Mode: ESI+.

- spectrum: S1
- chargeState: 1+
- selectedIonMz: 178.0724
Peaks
56.966 1
70.066 1
88.022 1
133.051 21 C6H5N4+
137.046 1
151.062 1 C6H7N4O+
161.046 3 C7H5N4O+
165.041 2
172.941 1
178.072 100 C7H8N5O+ precursor
Annotation: C7H8N5O+; most likely C7H7N5O as [M+H]+. No structure assigned. RT = 77 s.
Chance of each structure for C7H7N5O [M+H]+: 2-Amino-4-hydroxypteridine, Cc1cnc2[nH]c(=N)nc(O)c2n1 (0.10); 2-(methylamino)-1H-pteridin-4-one, CNc1nc(=O)c2nccnc2[nH]1 (0.05); none of these (0.85)

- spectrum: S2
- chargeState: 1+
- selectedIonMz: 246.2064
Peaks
62.061 17 C2H8NO+
73.029 20 C3H5O2+
84.081 4 C5H10N+
85.065 6 C5H9O+
102.092 71 C5H12NO+
106.087 20 C4H12NO2+
123.117 8 C9H15+
129.091 4 C7H13O2+
146.118 33 C7H16NO2+
246.206 100 C13H28NO3+ precursor
Annotation: Ion formula C13H28NO3+; adduct and structure open. RT = 70 s

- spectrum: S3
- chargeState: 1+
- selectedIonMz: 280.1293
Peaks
56.050 2
70.066 87 C4H8N+
110.024 10 C5H4NO2+
128.034 30 C5H6NO3+
165.066 42 C8H9N2O2+
183.077 3
211.071 100 C9H11N2O4+
Annotation: Best ion formula, uncertain: C13H18N3O4+. RT = 76 s

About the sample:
Organism: Desmonostoc sp. PCC 7906
Mass spectrometer: Q Exactive HF
Run details: method: C18 reverse phase, positive ESI, Q Exactive HF; extract: solid-phase extraction of supernatant; material: culture supernatant (SPE)
Title: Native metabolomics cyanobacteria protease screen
